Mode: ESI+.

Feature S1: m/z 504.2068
197.0804 (999) <C10H13O4+>
293.1375 (579)
311.1469 (116)
153.0544 (100) <C8H9O3+>
504.2052 (91) <C22H34NO12+ (precursor)>
151.0749 (77) <C9H11O2+>
154.0625 (61)
169.0853 (58)
182.0575 (50)
261.1117 (41)
328.1732 (25)
385.7387 (23)
63.9843 (20)
Result: C22H34NO12+; most likely C22H30O12 as [M+NH4]+. No structure assigned. Eluted at 5.5 min.

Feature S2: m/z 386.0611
386.0606 (999) <C15H14F2N3O5S+ (precursor)>
126.0549 (416) <C6H8NO2+>
138.0548 (354) <C7H8NO2+>
110.0602 (249) <C6H8NO+>
185.0519 (220)
156.0652 (156)
154.0497 (110)
307.0739 (86) <C14H12FN2O5+ (loss of CH2FNS)>
322.0977 (58)
108.0446 (50) <C6H6NO+>
121.0521 (49) <C7H7NO+•>
53.0392 (40) <C4H5+>
290.0728 (31)
139.0621 (30)
231.0027 (30)
202.0162 (29)
80.0499 (28)
85.0288 (20) <C4H5O2+>
135.0549 (18) <C7H7N2O+>
136.0508 (18) <C6H6N3O+>
307.0440 (17)
202.0322 (17)
124.0390 (15)
278.0731 (15)
82.0654 (14)
92.0492 (13)
71.9148 (12)
63.9991 (12)
Result: C15H14F2N3O5S+; most likely C15H13F2N3O5S as [M+H]+. No structure assigned. Likely class: Benzimidazoles. Eluted at 5.6 min.
Ranked candidates for C15H13F2N3O5S [M+H]+: COc1c(CS(=O)(=O)c2nc3ccc(OC(F)F)cc3[nH]2)[nH]ccc1=O (in silico), p=18%; not listed, p=82%

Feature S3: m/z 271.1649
130.0498 (999) <C5H8NO3+>
84.0449 (514) <C4H6NO+>
147.0762 (387) <C5H11N2O3+>
129.0658 (318) <C5H9N2O2+>
271.1655 (318) <C13H23N2O4+ (precursor)>
125.0960 (266) <C8H13O+>
55.0550 (259) <C4H7+>
97.1015 (187) <C7H13+>
101.0713 (182) <C4H9N2O+>
83.0608 (135) <C4H7N2+>
83.0860 (90) <C6H11+>
254.1396 (86) <C13H20NO4+ (loss of NH3)>
142.1223 (78) <C8H16NO+>
69.0705 (47) <C5H9+>
81.0703 (44) <C6H9+>
253.1557 (38)
67.0547 (33)
79.0548 (29)
95.0859 (28)
107.0859 (24)
55.0185 (21)
69.0341 (21)
Result: C13H23N2O4+; most likely C13H22N2O4 as [M+H]+. No structure assigned. Likely class: Carboxylic acids and derivatives. Eluted at 5.6 min.

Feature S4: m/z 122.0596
122.0601 (999) <C7H8NO+ (precursor)>
94.0656 (392) <C6H8N+ (loss of CO)>
88.0236 (367)
79.0185 (228) <C5H3O+ (loss of C2H5N)>
56.9655 (150)
105.0700 (109)
67.0548 (77) <C5H7+ (loss of C2HNO)>
79.0545 (50) <C6H7+ (loss of HNCO)>
101.8827 (34)
96.9461 (32)
52.9959 (32)
64.9206 (30)
Result: C7H8NO+; most likely C7H7NO as [M+H]+. No structure assigned. Eluted at 5.6 min.

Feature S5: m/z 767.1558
138.0547 (999) <C7H8NO2+>
384.0812 (748)
200.0372 (574)
153.0782 (161)
122.0600 (90) <C7H8NO+>
154.0498 (43)
152.0704 (36)
110.0603 (22)
107.0733 (21)
167.0036 (21)
170.0815 (21)
168.0651 (20)
Result: Composition C32H31F4N6O8S2+; not identified further. Another ion of the same compound would help confirm this. Eluted at 5.6 min.

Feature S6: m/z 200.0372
200.0372 (999) <C8H10NO3S+ (precursor)>
138.0547 (127) <C7H8NO2+ (loss of CH2OS)>
167.0033 (101) <C7H5NO2S+•>
182.0267 (74) <C8H8NO2S+ (loss of H2O)>
153.9955 (65) <C6H4NO2S+ (loss of C2H6O)>
110.0602 (61) <C6H8NO+ (loss of C2H2O2S)>
128.9507 (43)
168.0652 (28) <C8H10NO3+ (loss of S)>
146.9611 (25)
156.0113 (24) <C6H6NO2S+ (loss of C2H4O)>
55.9352 (23)
158.9611 (22)
185.0134 (21)
126.0003 (17) <C5H4NOS+ (loss of C3H6O2)>
135.9454 (14)
156.0652 (14) <C7H10NO3+ (loss of CS)>
154.0318 (13) <C7H8NOS+ (loss of CH2O2)>
139.0082 (13)
153.9554 (12)
176.9717 (11)
168.0111 (11) <C7H6NO2S+ (loss of CH4O)>
172.0423 (10) <C7H10NO2S+ (loss of CO)>
110.0062 (9) <C5H4NS+ (loss of C3H6O3)>
88.9688 (9) <C2HO2S+>
126.0548 (8) <C6H8NO2+ (loss of C2H2OS)>
78.0342 (7) <C5H4N+>
169.0188 (7)
72.9377 (7)
Result: Composition C8H10NO3S+; not identified further. Eluted at 5.6 min.

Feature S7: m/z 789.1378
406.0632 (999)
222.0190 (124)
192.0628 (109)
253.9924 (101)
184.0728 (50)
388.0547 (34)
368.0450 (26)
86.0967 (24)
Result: Composition C32H30F4N6NaO8S2+; not identified further. Likely class: Benzimidazoles. Eluted at 5.6 min.

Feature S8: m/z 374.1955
195.0649 (999) <C10H11O4+>
343.1532 (592)
131.0854 (566) <C10H11+>
374.1958 (219) <C21H28NO5+ (precursor)>
213.0748 (169)
154.0622 (160) <C8H10O3+•>
91.0547 (120) <C7H7+>
85.0288 (77) <C4H5O2+>
139.0750 (62) <C8H11O2+>
169.0853 (57) <C9H13O3+>
152.0466 (56)
198.0519 (44)
69.0886 (39)
129.0697 (34)
162.1271 (30)
139.0387 (23)
124.0521 (21)
90.8837 (21)
Result: Composition C21H28NO5+; not identified further. Likely class: Benzene and substituted derivatives. Eluted at 5.7 min.

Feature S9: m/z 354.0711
354.0708 (999) <C15H14F2N3O3S+ (precursor)>
126.0549 (452) <C6H8NO2+>
138.0547 (319) <C7H8NO2+>
110.0602 (293) <C6H8NO+>
170.0267 (265) <C7H8NO2S+>
185.0516 (118)
108.0444 (50) <C6H6NO+>
156.0653 (48)
53.0393 (45) <C4H5+>
321.0911 (25)
80.0500 (25)
140.0163 (18)
306.0680 (18)
139.0623 (15)
82.0653 (15) <C5H8N+>
136.0396 (14) <C7H6NO2+>
136.0498 (12)
121.0521 (12)
142.0496 (10)
179.0807 (10)
231.0392 (9) <C12H8FN2S+>
Result: C15H13F2N3O3S, [M+H]+: 4'-O-Demethyl pantoprazole sulfide or an isomer (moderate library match). COc1c(CSc2nc3ccc(OC(F)F)cc3[nH]2)[nH]ccc1=O. Eluted at 5.7 min.

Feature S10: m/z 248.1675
231.1409 (999) <C12H23O2S+ (loss of NH3)>
153.1271 (455) <C10H17O+ (loss of C2H9NOS)>
135.1167 (386) <C10H15+>
69.0705 (288) <C5H9+>
61.0114 (178) <C2H5S+>
171.1376 (126) <C10H19O2+ (loss of C2H7NS)>
107.0857 (118) <C8H11+>
97.0651 (107) <C6H9O+>
83.0859 (91) <C6H11+>
93.0701 (86) <C7H9+>
95.0857 (78) <C7H11+>
81.0704 (66) <C6H9+>
224.9269 (61)
248.1678 (58) <C12H26NO2S+ (precursor)>
109.1014 (44) <C8H13+>
111.1170 (43) <C8H15+>
57.0706 (38)
55.0549 (36)
79.0547 (36)
57.0342 (35)
111.0804 (33)
73.0289 (33)
67.0548 (29)
71.0498 (21)
Result: Composition C12H26NO2S+; not identified further. Eluted at 5.8 min.

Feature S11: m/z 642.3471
466.3149 (999)
448.3040 (460)
76.0399 (276) <C2H6NO2+>
337.2525 (223) <C24H33O+>
642.3488 (178) <C32H52NO12+ (precursor)>
412.2826 (173) <C23H40O6+•>
430.2945 (142)
319.2408 (111)
364.0549 (100)
133.1008 (92) <C10H13+>
355.2633 (89) <C24H35O2+>
159.1167 (86) <C12H15+>
213.1633 (85) <C16H21+>
81.0704 (81) <C6H9+>
624.3344 (80)
107.0856 (73) <C8H11+>
121.1010 (72) <C9H13+>
400.2833 (68)
95.0861 (62) <C7H11+>
199.1486 (59) <C15H19+>
119.0860 (59) <C9H11+>
147.1167 (55) <C11H15+>
157.1004 (52)
606.3230 (52)
135.1165 (50) <C10H15+>
171.1168 (46) <C13H15+>
187.1474 (46)
225.1641 (45) <C17H21+>
Result: C32H52NO12+; most likely C32H51NO12 as [M+H]+. No structure assigned. Likely class: Steroids and steroid derivatives. Eluted at 5.8 min.
Ranked candidates for C32H51NO12 [M+H]+: CC(CCC(=O)NCC(=O)O)C1CCC2C3C(O)CC4CC(OC5OC(C(=O)O)C(O)C(O)C5O)CCC4(C)C3CC(O)C12C, p=7%; CC(CCC(=O)NCC(=O)O)C1CCC2C3CCC4CC(OC5OC(C(=O)O)C(O)C(O)C5O)CC(O)C4(C)C3CC(O)C12C, p=6%; CC(CCC(=O)NCC(=O)O)C1CCC2C3C(OC4OC(C(=O)O)C(O)C(O)C4O)C(O)C4CC(O)CCC4(C)C3CCC12C (in silico), p=4%; CC(CCC(=O)NCC(=O)O)C1CCC2C3C(O)C(OC4OC(C(=O)O)C(O)C(O)C4O)C4CC(O)CCC4(C)C3CCC12C (in silico), p=4%; not listed, p=79%

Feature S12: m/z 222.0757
222.0756 (999) <C11H12NO4+ (precursor)>
121.0284 (852) <C7H5O2+>
176.0703 (208) <C10H10NO2+ (loss of CH2O2)>
148.0754 (47) <C9H10NO+ (loss of C2H2O3)>
181.0717 (23)
58.0656 (23)
119.0493 (21)
198.9781 (19)
102.0553 (18)
56.0501 (18)
Result: C11H12NO4+; most likely C11H11NO4 as [M+H]+. No structure assigned. Likely class: Carboxylic acids and derivatives. Eluted at 6.0 min.
Ranked candidates for C11H11NO4 [M+H]+: Vulnibactin 2, CC1OC(c2ccccc2O)=NC1C(=O)O, p=39%; CC1(C(=O)O)COC(c2ccccc2O)=N1, p=23%; not listed, p=38%

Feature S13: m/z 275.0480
144.0441 (999) <C9H6NO+>
275.0477 (167) <C13H11N2O3S+ (precursor)>
132.0111 (148) <C4H6NO2S+>
86.0064 (83) <C3H4NS+>
Result: C13H11N2O3S+; most likely C13H10N2O3S as [M+H]+. No structure assigned. Eluted at 6.4 min.
Ranked candidates for C13H10N2O3S [M+H]+: Indolokine A4, O=C(C1=NC(C(=O)O)CS1)c1c[nH]c2ccccc12, p=49%; not listed, p=51%

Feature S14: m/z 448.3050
412.2834 (999)
448.3051 (287) <C26H42NO5+ (precursor)>
81.0705 (163) <C6H9+>
76.0398 (159) <C2H6NO2+>
430.2921 (147)
93.0705 (128) <C7H9+>
337.2512 (116)
319.2417 (108) <C24H31+>
107.0860 (86) <C8H11+>
199.1478 (82) <C15H19+>
209.1315 (81)
105.0702 (81) <C8H9+>
158.0811 (80) <C7H12NO3+ (piece *C(C)CCC(=O)NCC(=O)O)>
157.1012 (76) <C12H13+>
159.1166 (75) <C12H15+>
95.0859 (72) <C7H11+>
145.1007 (70) <C11H13+>
227.1426 (63) <C16H19O+>
185.1328 (63) <C14H17+>
79.0547 (61) <C6H7+>
161.1325 (56) <C12H17+>
55.0549 (52) <C4H7+>
197.1321 (49) <C15H17+>
213.1631 (46)
173.1315 (45)
121.1012 (45) <C9H13+>
147.1165 (45) <C11H15+>
239.1787 (44)
Result: Putatively glycocholic acid (C26H43NO6, [M+H-H2O]+): CC(CCC(=O)NCC(=O)O)C1CCC2C3C(O)CC4CC(O)CCC4(C)C3CC(O)C12C. Class: Lipids and lipid-like molecules / Steroids and steroid derivatives. Eluted at 6.4 min.

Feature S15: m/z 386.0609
386.0606 (999) <C15H14F2N3O5S+ (precursor)>
126.0549 (410) <C6H8NO2+>
138.0547 (306) <C7H8NO2+>
185.0517 (214)
110.0602 (190) <C6H8NO+>
156.0652 (147)
154.0496 (104)
85.0289 (101) <C4H5O2+>
307.0756 (73)
322.0985 (60)
108.0447 (49) <C6H6NO+>
121.0523 (47) <C7H7NO+•>
139.0623 (37)
290.0735 (32) <C14H10F2N3O2+ (loss of CH4O3S)>
80.0500 (28)
53.0393 (28) <C4H5+>
86.0322 (27)
202.0162 (25)
231.0027 (17)
60.0814 (14)
120.0442 (12)
179.0807 (11)
81.0704 (11)
123.1166 (10)
93.0701 (10)
136.0504 (10)
67.0422 (10)
124.0393 (10)
Result: C15H14F2N3O5S+; most likely C15H13F2N3O5S as [M+H]+. No structure assigned. Likely class: Benzimidazoles. Eluted at 6.5 min.
Ranked candidates for C15H13F2N3O5S [M+H]+: COc1c(CS(=O)(=O)c2nc3ccc(OC(F)F)cc3[nH]2)[nH]ccc1=O (in silico), p=18%; not listed, p=82%

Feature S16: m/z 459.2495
459.2490 (999) <C26H31N6O2+ (precursor)>
221.1068 (867) <C15H13N2+>
178.0774 (191) <C14H10+•>
249.1129 (189)
210.0907 (158) <C12H10N4+•>
165.0697 (114) <C13H9+>
192.0934 (104) <C15H12+•>
206.0835 (96) <C14H10N2+•>
194.0962 (88) <C14H12N+>
193.0883 (72)
204.0803 (64) <C15H10N+>
191.0722 (53)
192.0795 (42)
190.0638 (31)
220.0990 (30)
205.0745 (30)
180.0809 (28)
193.0637 (25)
167.0852 (21)
Result: Composition C26H31N6O2+; not identified further. Eluted at 6.5 min.

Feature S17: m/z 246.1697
109.1014 (999) <C8H13+>
197.1169 (861) <C11H17O3+ (loss of CH7NO)>
127.1117 (626) <C8H15O+>
179.1063 (375) <C11H15O2+ (loss of CH9NO2)>
211.1323 (319)
123.1169 (181) <C9H15+>
173.1167 (181) <C9H17O3+ (loss of C3H7NO)>
142.1588 (162)
229.1250 (152)
69.0705 (119) <C5H9+>
137.0957 (102) <C9H13O+>
155.1063 (100) <C9H15O2+ (loss of C3H9NO2)>
81.0703 (90) <C6H9+>
67.0548 (89) <C5H7+>
87.0270 (88)
200.1459 (85)
161.0954 (76)
176.9718 (75)
229.1438 (69) <C12H21O4+ (loss of NH3)>
58.9957 (57)
95.0495 (56) <C6H7O+>
133.1011 (51) <C10H13+>
95.0860 (47) <C7H11+>
119.0855 (45) <C9H11+>
194.9816 (44)
76.0220 (43)
151.1115 (41) <C10H15O+ (loss of C2H9NO3)>
204.9668 (41)
Result: C12H24NO4+; most likely C12H20O4 as [M+NH4]+. No structure assigned. Likely class: Keto acids and derivatives. Eluted at 6.6 min.

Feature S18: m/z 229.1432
109.1013 (999) <C8H13+>
127.1116 (493) <C8H15O+>
179.1062 (219) <C11H15O2+ (loss of CH6O2)>
197.1169 (191) <C11H17O3+ (loss of CH4O)>
173.1169 (132) <C9H17O3+ (loss of C3H4O)>
123.1171 (120) <C9H15+>
137.0958 (90) <C9H13O+ (loss of C3H8O3)>
67.0548 (89) <C5H7+>
119.0856 (80) <C9H11+>
55.9351 (75)
95.0857 (71) <C7H11+>
133.1008 (69) <C10H13+ (loss of C2H8O4)>
155.1063 (68) <C9H15O2+ (loss of C3H6O2)>
161.0954 (62)
69.0705 (62) <C5H9+>
95.0494 (58) <C6H7O+>
211.1314 (54)
81.0703 (49) <C6H9+>
147.1169 (49) <C11H15+ (loss of CH6O4)>
181.9503 (44)
151.1114 (38)
193.1228 (36)
169.0673 (30)
163.9401 (29)
108.0371 (26)
93.0703 (26)
Result: C12H21O4+; most likely C12H20O4 as [M+H]+. No structure assigned. Likely class: Keto acids and derivatives. Eluted at 6.6 min.

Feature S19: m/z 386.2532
85.0289 (999) <C4H5O2+>
123.1168 (148) <C9H15+>
60.0814 (106) <C3H10N+>
95.0861 (102) <C7H11+>
81.0703 (98) <C6H9+>
351.2164 (74) <C20H31O5+ (loss of H2O + NH3)>
109.1014 (67) <C8H13+>
67.0547 (64) <C5H7+>
144.1015 (54) <C7H14NO2+>
123.0804 (54) <C8H11O+>
107.0855 (53) <C8H11+>
69.0705 (50) <C5H9+>
55.0549 (40) <C4H7+>
121.1010 (38)
93.0702 (38)
145.0494 (36)
95.0493 (33)
67.9926 (33)
83.0859 (26)
109.0651 (26)
153.0909 (24)
135.1629 (23)
242.9906 (22)
111.0446 (22)
346.0070 (21)
Result: Lipid: CAR 13:2;O2 (C20H35NO6, [M+H]+). Only the carbons, unsaturation and extra oxygens of the chain are known. Eluted at 6.8 min.

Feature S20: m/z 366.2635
366.2632 (999) <C21H36NO4+ (precursor)>
85.0289 (919) <C4H5O2+>
60.0815 (141) <C3H10N+>
67.0549 (73) <C5H7+>
95.0859 (66) <C7H11+>
81.0704 (66) <C6H9+>
93.0702 (54) <C7H9+>
121.1012 (50) <C9H13+>
79.0547 (44) <C6H7+>
107.0857 (42) <C8H11+>
144.1014 (39) <C7H14NO2+>
57.0343 (29)
55.0550 (26)
109.1015 (25)
163.1477 (21)
157.0493 (20)
Result: Composition C21H36NO4+; not identified further. Likely class: Fatty Acyls. Eluted at 6.8 min.

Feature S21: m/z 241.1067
181.0855 (999) <C10H13O3+ (loss of C2H4O2)>
93.0370 (197)
223.0958 (181)
75.0266 (65)
241.1057 (39) <C12H17O5+ (precursor)>
163.0750 (37)
139.0386 (27)
153.0543 (23)
Result: C12H17O5+; most likely C12H16O5 as [M+H]+. No structure assigned. Eluted at 6.9 min.
Ranked candidates for C12H16O5 [M+H]+: CMPF, CCCc1oc(CCC(=O)O)c(C(=O)O)c1C, p=30%; not listed, p=70%

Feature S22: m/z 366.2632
366.2626 (999) <C21H36NO4+ (precursor)>
85.0288 (894) <C4H5O2+>
60.0815 (155) <C3H10N+>
79.0548 (74) <C6H7+>
93.0702 (74) <C7H9+>
107.0860 (48) <C8H11+>
144.1013 (42) <C7H14NO2+>
163.1473 (42)
121.1010 (39) <C9H13+>
95.0857 (37) <C7H11+>
67.0546 (35)
81.0702 (32)
69.0703 (29)
57.0341 (25)
55.0549 (18)
Result: Composition C21H36NO4+; not identified further. Likely class: Fatty Acyls. Eluted at 7.3 min.

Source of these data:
Species: Homo sapiens
Study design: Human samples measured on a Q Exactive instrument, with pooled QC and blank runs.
Sample: method: Q Exactive
Title: data grenoble-08-06-2020-blabla
Keywords: chu
Accession: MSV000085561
